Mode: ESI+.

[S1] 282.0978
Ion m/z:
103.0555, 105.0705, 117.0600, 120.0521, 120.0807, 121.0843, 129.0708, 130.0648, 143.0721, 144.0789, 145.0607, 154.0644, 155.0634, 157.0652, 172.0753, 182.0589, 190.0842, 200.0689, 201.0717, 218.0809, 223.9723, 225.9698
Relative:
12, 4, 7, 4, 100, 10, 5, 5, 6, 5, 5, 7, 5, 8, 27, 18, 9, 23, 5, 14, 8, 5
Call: Ion C13H16NO6+, likely [M+H]+ of C13H15NO6; structure open. (p = 0.97). Retention time: 205 s.
Peak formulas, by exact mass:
120.0807 C8H10N+
129.0708 C10H9+
130.0648 C9H8N+
154.0644 C11H8N+
157.0652 C11H9O+
172.0753 C11H10NO+
200.0689 C9H12O5+•
218.0809 C12H12NO3+ (loss of CH2O2 + H2O)
Possible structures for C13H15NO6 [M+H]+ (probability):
O=C(O)CC(O)C(=O)NC(Cc1ccccc1)C(=O)O (in silico) 0.13
O=C(CC(O)C(=O)O)NC(Cc1ccccc1)C(=O)O (in silico) 0.07
something else 0.80

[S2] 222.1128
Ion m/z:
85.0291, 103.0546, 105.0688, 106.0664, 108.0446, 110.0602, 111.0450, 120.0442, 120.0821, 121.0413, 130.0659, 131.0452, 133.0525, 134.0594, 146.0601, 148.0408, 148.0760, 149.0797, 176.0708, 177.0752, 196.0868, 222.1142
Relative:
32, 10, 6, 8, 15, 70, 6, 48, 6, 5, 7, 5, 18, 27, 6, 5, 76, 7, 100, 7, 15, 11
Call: Ion C12H16NO3+, likely [M+H]+ of C12H15NO3; structure open. (p = 0.96). Retention time: 218 s.
Peak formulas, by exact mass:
85.0291 C4H5O2+
103.0546 C8H7+
108.0446 C6H6NO+
110.0602 C6H8NO+
111.0450 C6H7O2+
120.0442 C7H6NO+
130.0659 C9H8N+ (loss of C3H8O3)
133.0525 C8H7NO+•
134.0594 C8H8NO+ (loss of C4H8O2)
146.0601 C9H8NO+ (loss of C3H8O2)
148.0760 C9H10NO+ (loss of C3H6O2)
176.0708 C10H10NO2+ (loss of C2H6O)
222.1142 C12H16NO3+ (precursor)

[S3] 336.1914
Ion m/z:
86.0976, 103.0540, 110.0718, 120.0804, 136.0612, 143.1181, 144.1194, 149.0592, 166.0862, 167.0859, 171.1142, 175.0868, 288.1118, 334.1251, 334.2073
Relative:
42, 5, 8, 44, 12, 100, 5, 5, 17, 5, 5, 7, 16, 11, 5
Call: Ion C17H26N3O4+, likely [M+H]+ of C17H25N3O4; structure open. (p = 0.96). Retention time: 224 s.
Peak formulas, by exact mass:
103.0540 C8H7+
110.0718 C5H8N3+
120.0804 C8H10N+
136.0612 C4H10NO4+
143.1181 C7H15N2O+
149.0592 C9H9O2+
166.0862 C9H12NO2+
167.0859 C13H11+
175.0868 C10H11N2O+
Possible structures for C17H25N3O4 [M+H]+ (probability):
Gly-Leu-Phe, CC(C)CC(NC(=O)CN)C(=O)NC(Cc1ccccc1)C(=O)O 0.20
Leu-Gly-Phe, CC(C)CC(N)C(=O)NCC(=O)NC(Cc1ccccc1)C(=O)O 0.05
Val-Ala-Phe, CC(NC(=O)C(N)C(C)C)C(=O)NC(Cc1ccccc1)C(=O)O 0.04
something else 0.71

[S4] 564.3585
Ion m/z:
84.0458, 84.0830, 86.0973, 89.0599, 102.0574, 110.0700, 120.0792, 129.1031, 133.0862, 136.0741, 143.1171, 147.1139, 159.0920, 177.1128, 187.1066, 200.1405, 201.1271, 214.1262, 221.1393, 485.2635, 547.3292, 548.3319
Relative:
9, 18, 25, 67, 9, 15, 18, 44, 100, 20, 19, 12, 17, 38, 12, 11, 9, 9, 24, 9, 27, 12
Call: Ion formula C24H54NO13+; adduct and structure open. Class: Organooxygen compounds. (p = 0.94). Retention time: 229 s.
Peak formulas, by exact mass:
89.0599 C4H9O2+
133.0862 C6H13O3+
177.1128 C8H17O4+
201.1271 C14H17O+
221.1393 C10H21O5+

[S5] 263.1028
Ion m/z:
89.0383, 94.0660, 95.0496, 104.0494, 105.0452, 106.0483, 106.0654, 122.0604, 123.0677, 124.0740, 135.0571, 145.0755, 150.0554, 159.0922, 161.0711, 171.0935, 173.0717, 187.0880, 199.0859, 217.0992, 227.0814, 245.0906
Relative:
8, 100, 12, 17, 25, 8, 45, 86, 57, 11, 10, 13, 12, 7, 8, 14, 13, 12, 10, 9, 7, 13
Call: Ion C13H15N2O4+, likely [M+H]+ of C13H14N2O4; structure open. (p = 0.82). Retention time: 234 s.
Peak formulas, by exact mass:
89.0383 C7H5+
94.0660 C6H8N+
95.0496 C6H7O+
104.0494 C7H6N+
105.0452 C6H5N2+
106.0654 C7H8N+
122.0604 C7H8NO+
123.0677 C7H9NO+•
145.0755 C9H9N2+
150.0554 C8H8NO2+
159.0922 C10H11N2+
161.0711 C9H9N2O+
173.0717 C10H9N2O+ (loss of C3H6O3)
187.0880 C11H11N2O+ (loss of C2H4O3)
199.0859 C12H11N2O+ (loss of CH2O2 + H2O)
227.0814 C13H11N2O2+ (loss of 2 H2O)

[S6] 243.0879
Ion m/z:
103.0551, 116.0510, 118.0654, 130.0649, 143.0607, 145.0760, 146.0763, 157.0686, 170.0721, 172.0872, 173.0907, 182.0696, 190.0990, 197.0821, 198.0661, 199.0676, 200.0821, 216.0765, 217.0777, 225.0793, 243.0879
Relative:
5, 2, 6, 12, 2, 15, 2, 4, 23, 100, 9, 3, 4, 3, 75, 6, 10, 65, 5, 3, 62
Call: lumichrome, C12H10N4O2, [M+H]+, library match (level 2). SMILES Cc1cc2nc3nc(O)nc(O)c3nc2cc1C. Retention time: 241 s.
Peak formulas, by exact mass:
103.0551 C8H7+
118.0654 C8H8N+
130.0649 C9H8N+
145.0760 C9H9N2+ (loss of C3H2N2O2)
170.0721 C10H8N3+ (loss of C2H3NO2)
172.0872 C10H10N3+ (loss of C2HNO2)
197.0821 C11H9N4+ (loss of CH2O2)
198.0661 C11H8N3O+ (loss of CH3NO)
200.0821 C11H10N3O+ (loss of HNCO)
216.0765 C11H10N3O2+ (loss of HCN)
243.0879 C12H11N4O2+ (precursor)

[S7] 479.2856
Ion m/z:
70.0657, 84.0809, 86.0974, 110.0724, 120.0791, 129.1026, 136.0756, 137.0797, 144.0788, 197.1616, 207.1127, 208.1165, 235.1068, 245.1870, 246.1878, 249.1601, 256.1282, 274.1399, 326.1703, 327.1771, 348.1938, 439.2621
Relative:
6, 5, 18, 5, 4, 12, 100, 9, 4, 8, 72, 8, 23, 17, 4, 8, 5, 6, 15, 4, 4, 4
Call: Ion C24H39N4O6+, likely [M+H]+ of C24H38N4O6; structure open. Class: Polypeptides. (p = 0.91). Retention time: 242 s.
Peak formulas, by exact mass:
70.0657 C4H8N+
84.0809 C5H10N+
86.0974 C5H12N+
110.0724 C5H8N3+
129.1026 C6H13N2O+
136.0756 C8H10NO+
207.1127 C11H15N2O2+
235.1068 C12H15N2O3+
245.1870 C12H25N2O3+
249.1601 C14H21N2O2+
256.1282 C11H18N3O4+
274.1399 C11H20N3O5+
326.1703 C15H24N3O5+

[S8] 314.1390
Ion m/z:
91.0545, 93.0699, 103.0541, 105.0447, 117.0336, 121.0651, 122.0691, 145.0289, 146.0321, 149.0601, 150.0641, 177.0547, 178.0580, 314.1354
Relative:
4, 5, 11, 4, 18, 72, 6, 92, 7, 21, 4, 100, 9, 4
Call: Neutral formula C18H19NO4 ([M+H]+); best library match feruloyltyramine, SMILES COc1cc(C=CC(=O)NCCc2ccc(O)cc2)ccc1O. Retention time: 267 s.
Peak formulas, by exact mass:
91.0545 C7H7+ benzyl/tropylium
93.0699 C7H9+
103.0541 C8H7+
117.0336 C8H5O+
121.0651 C8H9O+ (*CCc1ccc(O)cc1)
145.0289 C9H5O2+
149.0601 C9H9O2+ (*C=Cc1ccc(O)c(OC)c1)
177.0547 C10H9O3+ feruloyl acylium

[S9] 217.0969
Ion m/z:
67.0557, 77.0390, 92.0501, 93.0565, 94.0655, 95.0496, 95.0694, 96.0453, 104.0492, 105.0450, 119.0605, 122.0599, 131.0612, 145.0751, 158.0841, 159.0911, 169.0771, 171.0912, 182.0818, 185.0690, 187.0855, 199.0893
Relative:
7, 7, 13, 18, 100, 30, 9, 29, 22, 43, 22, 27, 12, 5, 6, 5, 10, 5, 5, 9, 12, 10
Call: Ion C12H13N2O2+, likely [M+H]+ of C12H12N2O2; structure open. (p = 0.78). Retention time: 277 s.
Peak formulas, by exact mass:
77.0390 C6H5+
92.0501 C6H6N+
93.0565 C6H7N+•
94.0655 C6H8N+
95.0496 C6H7O+
96.0453 C5H6NO+
104.0492 C7H6N+
105.0450 C6H5N2+
119.0605 C7H7N2+ (loss of C5H6O2)
122.0599 C7H8NO+ (loss of C5H5NO)
131.0612 C8H7N2+ (loss of C4H6O2)
159.0911 C10H11N2+ (loss of C2H2O2)
169.0771 C11H9N2+ (loss of CH4O2)
171.0912 C11H11N2+ (loss of CH2O2)

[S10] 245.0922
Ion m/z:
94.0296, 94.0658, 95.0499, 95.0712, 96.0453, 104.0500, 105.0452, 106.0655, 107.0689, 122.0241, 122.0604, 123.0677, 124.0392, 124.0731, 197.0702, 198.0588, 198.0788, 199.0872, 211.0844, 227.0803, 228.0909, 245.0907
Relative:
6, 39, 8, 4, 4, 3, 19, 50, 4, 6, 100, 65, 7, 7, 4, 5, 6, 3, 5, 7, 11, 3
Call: Ion C13H13N2O3+, likely [M+H]+ of C13H12N2O3; structure open. (p = 0.74). Retention time: 280 s.
Peak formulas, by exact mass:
94.0296 C5H4NO+
94.0658 C6H8N+
95.0499 C6H7O+
96.0453 C5H6NO+
105.0452 C6H5N2+
106.0655 C7H8N+
122.0241 C6H4NO2+
122.0604 C7H8NO+
123.0677 C7H9NO+•
124.0392 C6H6NO2+
228.0909 C13H12N2O2+•
245.0907 C13H13N2O3+ (precursor)

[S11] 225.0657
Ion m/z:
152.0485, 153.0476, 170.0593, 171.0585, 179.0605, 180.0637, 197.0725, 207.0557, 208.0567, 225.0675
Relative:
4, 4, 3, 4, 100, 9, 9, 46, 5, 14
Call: [M+H]+ of phenazine-1-carboxylic acid (C13H8N2O2); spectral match. O=C(O)c1cccc2nc3ccccc3nc12. Retention time: 296 s.
Peak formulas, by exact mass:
170.0593 C11H8NO+ (loss of C2HNO)
179.0605 C12H7N2+ (loss of CH2O2)
207.0557 C13H7N2O+ (loss of H2O)
225.0675 C13H9N2O2+ (precursor)

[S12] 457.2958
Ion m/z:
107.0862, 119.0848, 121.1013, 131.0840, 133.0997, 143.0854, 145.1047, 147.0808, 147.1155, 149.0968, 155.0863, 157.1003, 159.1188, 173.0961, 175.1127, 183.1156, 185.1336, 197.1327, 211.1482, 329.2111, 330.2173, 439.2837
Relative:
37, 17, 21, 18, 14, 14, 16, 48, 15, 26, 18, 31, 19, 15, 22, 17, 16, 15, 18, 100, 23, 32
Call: Ion formula C28H41O5+; adduct and structure open. (p = 0.98). Retention time: 314 s.
Peak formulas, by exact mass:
107.0862 C8H11+
119.0848 C9H11+
121.1013 C9H13+
143.0854 C11H11+
147.0808 C10H11O+
149.0968 C10H13O+
155.0863 C12H11+
173.0961 C12H13O+
175.1127 C12H15O+
185.1336 C14H17+
197.1327 C15H17+
211.1482 C16H19+
329.2111 C21H29O3+
439.2837 C28H39O4+ (loss of H2O)

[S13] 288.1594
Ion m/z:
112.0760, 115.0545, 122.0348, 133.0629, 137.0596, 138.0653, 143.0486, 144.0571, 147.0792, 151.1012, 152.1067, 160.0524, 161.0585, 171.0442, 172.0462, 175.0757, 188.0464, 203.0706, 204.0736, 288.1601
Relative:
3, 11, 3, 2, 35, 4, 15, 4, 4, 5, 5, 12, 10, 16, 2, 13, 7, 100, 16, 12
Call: Ion formula C17H22NO3+; adduct and structure open. (p = 1.00). Retention time: 319 s.
Peak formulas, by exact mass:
115.0545 C9H7+
137.0596 C8H9O2+
143.0486 C10H7O+
152.1067 C9H14NO+
160.0524 C10H8O2+•
171.0442 C11H7O2+
175.0757 C11H11O2+
203.0706 C12H11O3+ (loss of C5H11N)
288.1601 C17H22NO3+ (precursor)

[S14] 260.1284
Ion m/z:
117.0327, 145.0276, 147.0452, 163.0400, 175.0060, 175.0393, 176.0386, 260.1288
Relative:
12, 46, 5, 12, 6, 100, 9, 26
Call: [M+H]+ of Ilepcimide (C15H17NO3); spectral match. c1cc2c(cc1C=CC(=O)N1CCCCC1)OCO2. Retention time: 332 s.
Peak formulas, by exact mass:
145.0276 C9H5O2+
147.0452 C9H7O2+ coumaroyl acylium
163.0400 C9H7O3+ caffeoyl acylium
175.0393 C10H7O3+ (*C(=O)C=Cc1ccc2c(c1)OCO2)
260.1288 C15H18NO3+ (precursor)

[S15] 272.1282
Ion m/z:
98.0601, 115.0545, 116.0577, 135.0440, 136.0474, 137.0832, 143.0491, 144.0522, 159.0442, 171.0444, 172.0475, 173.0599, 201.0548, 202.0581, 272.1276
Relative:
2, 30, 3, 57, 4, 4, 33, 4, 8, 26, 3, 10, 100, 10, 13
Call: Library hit: Piperyline; C16H17NO3; [M+H]+; c1(C=CC=CC(=O)N2CCCC2)ccc2c(c1)OCO2. Retention time: 335 s.
Peak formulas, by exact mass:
98.0601 C5H8NO+ (*C(=O)N1CCCC1)
115.0545 C9H7+
135.0440 C8H7O2+
143.0491 C10H7O+
159.0442 C10H7O2+
171.0444 C11H7O2+
173.0599 C11H9O2+ (*C=CC=Cc1ccc2c(c1)OCO2)
201.0548 C12H9O3+ (*C(=O)C=CC=Cc1ccc2c(c1)OCO2)
272.1276 C16H18NO3+ (precursor)

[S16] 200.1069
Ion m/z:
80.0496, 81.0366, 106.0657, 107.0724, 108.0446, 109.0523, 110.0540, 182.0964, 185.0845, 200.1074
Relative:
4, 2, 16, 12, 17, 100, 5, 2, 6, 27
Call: Ion C13H14NO+, likely [M+H]+ of C13H13NO; structure open. (p = 0.98). Retention time: 337 s.
Peak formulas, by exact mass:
80.0496 C5H6N+
106.0657 C7H8N+ (loss of C6H6O)
107.0724 C7H9N+•
108.0446 C6H6NO+ (loss of C7H8)
109.0523 C6H7NO+•
200.1074 C13H14NO+ (precursor)

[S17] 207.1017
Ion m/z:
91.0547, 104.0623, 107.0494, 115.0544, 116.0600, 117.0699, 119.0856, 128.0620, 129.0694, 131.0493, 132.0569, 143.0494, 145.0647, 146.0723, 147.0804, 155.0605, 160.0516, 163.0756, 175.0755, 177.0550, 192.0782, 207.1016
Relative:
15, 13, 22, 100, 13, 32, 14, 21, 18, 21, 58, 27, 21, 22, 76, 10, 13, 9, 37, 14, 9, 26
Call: Ion formula C12H15O3+; adduct and structure open. (p = 1.00). Retention time: 339 s.
Peak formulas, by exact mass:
91.0547 C7H7+
104.0623 C8H8+•
107.0494 C7H7O+
115.0544 C9H7+ (loss of C3H8O3)
117.0699 C9H9+ (loss of C3H6O3)
119.0856 C9H11+ (loss of C3H4O3)
128.0620 C10H8+•
129.0694 C10H9+ (loss of C2H6O3)
131.0493 C9H7O+ (loss of C3H8O2)
132.0569 C9H8O+•
143.0494 C10H7O+ (loss of C2H8O2)
145.0647 C10H9O+ (loss of C2H6O2)
146.0723 C10H10O+•
147.0804 C10H11O+ (loss of C2H4O2)
160.0516 C10H8O2+•
163.0756 C10H11O2+ (loss of C2H4O)
175.0755 C11H11O2+ (loss of CH4O)
177.0550 C10H9O3+ (loss of C2H6)
207.1016 C12H15O3+ (precursor)

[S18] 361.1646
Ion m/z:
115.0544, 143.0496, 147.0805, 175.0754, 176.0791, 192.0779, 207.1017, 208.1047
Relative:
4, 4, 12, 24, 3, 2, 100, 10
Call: Ion C20H25O6+, likely [M+H]+ of C20H24O6; structure open. (p = 0.98). Retention time: 339 s.
Peak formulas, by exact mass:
115.0544 C9H7+
147.0805 C10H11O+
175.0754 C11H11O2+
207.1017 C12H15O3+
Possible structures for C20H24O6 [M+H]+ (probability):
COc1cc(C2CC(C)c3cc(OC)c(O)c(OC)c32)cc(OC)c1O 0.25
COc1cc(C2CCCc3cc(OC)c(O)c(OC)c32)cc(OC)c1O (in silico) 0.10
something else 0.65

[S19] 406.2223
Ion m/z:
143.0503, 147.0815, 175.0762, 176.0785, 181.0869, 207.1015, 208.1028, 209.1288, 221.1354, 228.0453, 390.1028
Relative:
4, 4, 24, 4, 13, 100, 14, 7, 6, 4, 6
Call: Ion formula C22H32NO6+; adduct and structure open. (p = 0.95). Retention time: 341 s.
Peak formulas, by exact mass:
147.0815 C10H11O+
175.0762 C11H11O2+
181.0869 C10H13O3+
207.1015 C12H15O3+

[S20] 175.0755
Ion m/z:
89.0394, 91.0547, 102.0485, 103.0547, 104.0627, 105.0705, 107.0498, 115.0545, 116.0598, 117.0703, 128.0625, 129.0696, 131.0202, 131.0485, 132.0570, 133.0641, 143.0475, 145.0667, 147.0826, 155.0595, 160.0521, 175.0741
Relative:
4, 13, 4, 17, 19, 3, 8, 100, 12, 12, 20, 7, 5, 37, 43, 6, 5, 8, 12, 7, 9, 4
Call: Ion formula C11H11O2+; adduct and structure open. (p = 1.00) Possibly an in-source product of S17. Retention time: 341 s.
Peak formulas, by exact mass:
89.0394 C7H5+ (loss of C4H6O2)
91.0547 C7H7+ (loss of C4H4O2)
103.0547 C8H7+ (loss of C3H4O2)
104.0627 C8H8+•
107.0498 C7H7O+ (loss of C4H4O)
115.0545 C9H7+ (loss of C2H4O2)
117.0703 C9H9+ (loss of C2H2O2)
128.0625 C10H8+•
129.0696 C10H9+ (loss of CH2O2)
131.0485 C9H7O+ (loss of C2H4O)
132.0570 C9H8O+•
133.0641 C9H9O+ (loss of C2H2O)
175.0741 C11H11O2+ (precursor)

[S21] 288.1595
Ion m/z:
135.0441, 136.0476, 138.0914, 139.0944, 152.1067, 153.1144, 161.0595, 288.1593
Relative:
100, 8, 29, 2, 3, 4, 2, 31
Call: [M+H]+ of Piperanine (C17H21NO3); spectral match. N1(C(=O)C=CCCc2ccc3c(c2)OCO3)CCCCC1. Retention time: 358 s.
Peak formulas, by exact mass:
135.0441 C8H7O2+ methylenedioxybenzyl or methoxybenzoyl
138.0914 C8H12NO+ (*C=CC(=O)N1CCCCC1)
152.1067 C9H14NO+ (*CC=CC(=O)N1CCCCC1)
161.0595 C10H9O2+
288.1593 C17H22NO3+ (precursor)

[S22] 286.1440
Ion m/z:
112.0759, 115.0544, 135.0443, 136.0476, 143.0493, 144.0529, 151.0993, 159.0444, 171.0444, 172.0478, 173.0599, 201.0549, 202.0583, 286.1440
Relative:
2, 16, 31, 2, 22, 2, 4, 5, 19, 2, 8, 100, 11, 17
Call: Piperine, C17H19NO3, [M+H]+, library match (level 2). SMILES O=C(C=CC=Cc1ccc2c(c1)OCO2)N1CCCCC1. Retention time: 361 s.
Peak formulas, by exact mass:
112.0759 C6H10NO+ (*C(=O)N1CCCCC1)
115.0544 C9H7+
135.0443 C8H7O2+
143.0493 C10H7O+
159.0444 C10H7O2+
171.0444 C11H7O2+
173.0599 C11H9O2+ (*C=CC=Cc1ccc2c(c1)OCO2)
201.0549 C12H9O3+ (*C(=O)C=CC=Cc1ccc2c(c1)OCO2)
286.1440 C17H20NO3+ (precursor)

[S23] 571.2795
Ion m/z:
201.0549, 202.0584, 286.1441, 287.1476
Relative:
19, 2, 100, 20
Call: Ion formula C34H39N2O6+; adduct and structure open. (p = 1.00). Retention time: 362 s.
Peak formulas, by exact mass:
201.0549 C12H9O3+
286.1441 C17H20NO3+

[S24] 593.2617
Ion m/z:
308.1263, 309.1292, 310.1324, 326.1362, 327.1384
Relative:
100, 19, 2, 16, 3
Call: Ion formula C34H38N2NaO6+; adduct and structure open. (p = 0.96). Retention time: 362 s.
Peak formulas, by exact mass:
308.1263 C17H19NNaO3+
326.1362 C17H21NNaO4+

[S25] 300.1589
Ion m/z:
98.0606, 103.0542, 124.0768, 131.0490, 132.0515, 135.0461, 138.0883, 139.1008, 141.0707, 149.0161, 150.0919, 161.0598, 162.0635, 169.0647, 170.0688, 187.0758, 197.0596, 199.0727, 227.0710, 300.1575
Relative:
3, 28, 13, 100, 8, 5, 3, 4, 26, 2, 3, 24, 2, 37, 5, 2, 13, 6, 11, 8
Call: Ion C18H22NO3+, likely [M+H]+ of C18H21NO3; structure open. Class: Benzodioxoles. (p = 0.99). Retention time: 366 s.
Peak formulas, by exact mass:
103.0542 C8H7+
124.0768 C7H10NO+
131.0490 C9H7O+
141.0707 C11H9+
161.0598 C10H9O2+
169.0647 C12H9O+
197.0596 C13H9O2+
227.0710 C14H11O3+ (loss of C4H11N)
300.1575 C18H22NO3+ (precursor)

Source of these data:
Source given for the study: food metagenome
Acquired on: maXis
Preparation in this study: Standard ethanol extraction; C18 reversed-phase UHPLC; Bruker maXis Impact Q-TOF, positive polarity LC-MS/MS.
Run details: method: C18 RP-UHPLC, positive mode, maXis Impact; extract: ethanol; treatment: cooked; material: mushroom
Title: GFOP - Food - Plate12 fruit vegetable
Keywords: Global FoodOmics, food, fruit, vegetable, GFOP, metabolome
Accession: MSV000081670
